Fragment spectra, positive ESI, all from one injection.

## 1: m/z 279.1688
> 20 %: m/z 120.080 [C8H10N+]
5–20 %: m/z 103.055 [C8H7+], 108.045 [C6H6NO+], 121.083, 124.083, 149.024, 204.041
≤ 5 %: m/z 107.049 [C7H7O+], 166.089
Result: Likely formula C15H22N2O3 ([M+H]+, ion C15H23N2O3+). tR 171 s.
Possible structures for C15H22N2O3 [M+H]+ (probability): 2-(pentylcarbamoylamino)-3-phenylpropanoic acid, CCCCCNC(=O)NC(Cc1ccccc1)C(=O)O: 7%; 2-(6-aminohexanoylamino)-3-phenylpropanoic acid, NCCCCCC(=O)NC(Cc1ccccc1)C(=O)O (in silico): 4%; none of these: 89%

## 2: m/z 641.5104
> 20 %: m/z 359.253 [C21H34F3O+], 641.509 [C35H64F3N6O+ (precursor)]
5–20 %: m/z 233.076, 283.260 [C14H31N6+], 311.291 [C16H35N6+], 317.207, 360.257, 361.265 [C22H34FN2O+], 639.489
≤ 5 %: m/z 599.469
Result: Formula C35H63F3N6O ([M+H]+), rings plus double bonds: 6. No structure assigned. tR 603 s.

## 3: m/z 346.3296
> 20 %: m/z 292.295, 298.311 [C19H40NO+], 310.310 [C20H40NO+], 311.316, 328.316
5–20 %: m/z 282.312, 293.282 [C20H37O+], 327.080, 329.320, 346.327 [C20H44NO3+ (precursor)]
Result: Likely formula C20H43NO3 ([M+H]+, ion C20H44NO3+). tR 342 s.

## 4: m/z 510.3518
> 20 %: m/z 369.333 [C23H45O3+], 370.330 [C22H44NO3+]
5–20 %: m/z 184.078, 338.344, 370.293 [C21H40NO4+], 507.306, 507.340, 508.339
≤ 5 %: m/z 109.100 [C8H13+], 313.310 [C20H41O2+]
Result: Ion formula C25H53NO7P+; adduct and structure open. Class: Glycerophospholipids. tR 414 s.

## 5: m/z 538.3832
> 20 %: m/z 397.368 [C25H49O3+], 398.369
5–20 %: m/z 155.008, 198.053, 366.369 [C24H48NO+], 399.379 [C25H51O3+]
≤ 5 %: m/z 216.065, 367.356, 367.383, 399.347
Result: [M+H]+ of LPE 22:0, C27H56NO7P (rule-based lipid annotation). tR 447 s.

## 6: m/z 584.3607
> 20 %: m/z 126.022 [C2H8NO3S+], 253.195 [C19H25+], 255.207, 276.128, 405.312 [C29H41O+], 530.332 [C31H48NO4S+], 531.331 [C28H51O7S+], 548.337 [C31H50NO5S+], 549.347
5–20 %: m/z 145.101 [C11H13+]
Result: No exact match. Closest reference: a known compound, CC(CCC(O)C(C)C(=O)NCCS(=O)(=O)O)C1CCC2C3C(O)CC4CC(O)CCC4(C)C3CC(O)C12C ([M+H-H2O]+ 556.3303), shifted by +28.0313 (+C2H4). (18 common, 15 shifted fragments) Ion formula C31H54NO7S+. Treat the relationship as a lead only. tR 316 s.

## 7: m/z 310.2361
> 20 %: m/z 138.128 [C9H16N+], 292.225 [C18H30NO2+], 293.227, 310.236 [C18H32NO3+ (precursor)]
5–20 %: m/z 264.192, 264.231 [C17H30NO+]
≤ 5 %: m/z 145.101, 154.128, 164.136, 274.225
Result: Ion formula C18H32NO3+; adduct and structure open. tR 236 s.

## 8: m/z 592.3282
> 20 %: m/z 148.004, 449.296, 467.311 [C28H44NaO4+], 468.313, 538.295, 574.312 [C30H49NNaO6S+], 592.329 [C30H51NNaO7S+ (precursor)]
5–20 %: m/z 431.286, 540.320, 556.311
Result: Best ion formula, uncertain: C30H51NNaO7S+. tR 310 s.

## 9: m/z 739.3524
> 20 %: m/z 136.075 [C8H10NO+], 201.122 [C9H17N2O3+], 229.119, 251.105, 445.190
5–20 %: m/z 217.079, 279.090, 295.164, 330.169, 427.185 [C23H27N2O6+]
Result: Likely formula C33H50N6O13 ([M+H]+, ion C33H51N6O13+). Class: Polypeptides. tR 213 s.

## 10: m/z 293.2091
> 20 %: m/z 151.111 [C10H15O+]
5–20 %: m/z 95.049 [C6H7O+], 152.114, 177.127 [C12H17O+], 293.210 [C18H29O3+ (precursor)]
≤ 5 %: m/z 95.084, 149.094, 163.112, 165.127 [C11H17O+], 223.132
Result: Ion formula C18H29O3+; adduct and structure open. tR 348 s.

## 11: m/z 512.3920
> 20 %: m/z 441.334 [C29H45O3+], 442.340
5–20 %: m/z 145.103, 159.111, 213.164 [C16H21+], 241.188, 253.195 [C19H25+], 255.211 [C19H27+], 333.240, 395.334
Result: Likely formula C29H50O6 ([M+NH4]+, ion C29H54NO6+). tR 338 s.

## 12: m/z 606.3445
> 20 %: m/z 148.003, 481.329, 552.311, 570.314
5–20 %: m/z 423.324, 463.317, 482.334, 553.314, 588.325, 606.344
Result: Best ion formula, uncertain: C31H53NNaO7S+. tR 325 s.

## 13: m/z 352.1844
> 20 %: m/z 120.080 [C8H10N+], 136.076 [C8H10NO+], 159.113 [C7H15N2O2+], 207.111 [C11H15N2O2+]
5–20 %: m/z 114.091 [C6H12NO+], 121.082, 166.068, 166.085 [C9H12NO2+], 233.163 [C14H21N2O+], 253.115
Result: Likely formula C17H25N3O5 ([M+H]+, ion C17H26N3O5+). tR 164 s.

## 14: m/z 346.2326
> 20 %: m/z 142.124, 187.143 [C9H19N2O2+], 233.149 [C10H21N2O4+]
5–20 %: m/z 132.102 [C6H14NO2+], 143.119, 169.132 [C9H17N2O+], 185.165 [C10H21N2O+], 188.147, 199.182, 215.139 [C10H19N2O3+]
Result: Likely formula C16H31N3O5 ([M+H]+, ion C16H32N3O5+). tR 177 s.

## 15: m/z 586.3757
> 20 %: m/z 126.022 [C2H8NO3S+], 278.141 [C12H24NO4S+], 407.329 [C29H43O+], 532.343 [C31H50NO4S+], 533.348
5–20 %: m/z 145.101 [C11H13+], 213.162 [C16H21+], 227.180, 253.195 [C19H25+], 255.212
Result: Likely formula C31H55NO7S ([M+H]+, ion C31H56NO7S+). tR 331 s.

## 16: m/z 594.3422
> 20 %: m/z 148.004 [C2H7NNaO3S+], 540.313, 558.323
5–20 %: m/z 150.001, 541.316, 542.314, 559.327, 576.332 [C30H51NNaO6S+], 594.341 [C30H53NNaO7S+ (precursor)]
≤ 5 %: m/z 577.335
Result: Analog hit: (((3a,7a,14a)-3,7,14-trihydroxy-24-oxocholan-24-yl)amino)ethanesulfonic acid | CC(CCC(=O)NCCS(=O)(=O)O)C1CCC2(O)C3C(O)CC4CC(O)CCC4(C)C3CCC12C | [M+Na]+ | delta +56.0626 | +C4H8. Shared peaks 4, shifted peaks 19. Likely C30H53NO7S, observed as [M+Na]+. The formula is firmer than the structure. tR 313 s.

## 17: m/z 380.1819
> 20 %: m/z 120.080 [C8H10N+], 136.076 [C8H10NO+], 142.084, 166.086 [C9H12NO2+], 175.086 [C10H11N2O+], 187.108 [C8H15N2O3+], 235.110 [C17H15O+]
5–20 %: m/z 127.088, 169.097 [C8H13N2O2+], 200.070 [C12H10NO2+]
Result: Likely formula C18H25N3O6 ([M+H]+, ion C18H26N3O6+). tR 165 s.
Possible structures for C18H25N3O6 [M+H]+ (probability): Val-Asp-Phe, CC(C)C(N)C(=O)NC(CC(=O)O)C(=O)NC(Cc1ccccc1)C(=O)O: 19%; Asp-Val-Phe, CC(C)C(NC(=O)C(N)CC(=O)O)C(=O)NC(Cc1ccccc1)C(=O)O: 14%; Asp-Phe-Val, CC(C)C(NC(=O)C(Cc1ccccc1)NC(=O)C(N)CC(=O)O)C(=O)O: 5%; CCCC(N)C(=O)NC(CC(=O)O)C(=O)NC(Cc1ccccc1)C(=O)O (in silico): 4%; none of these: 58%

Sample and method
Source given for the study: animalia
Instrument: maXis
Preparation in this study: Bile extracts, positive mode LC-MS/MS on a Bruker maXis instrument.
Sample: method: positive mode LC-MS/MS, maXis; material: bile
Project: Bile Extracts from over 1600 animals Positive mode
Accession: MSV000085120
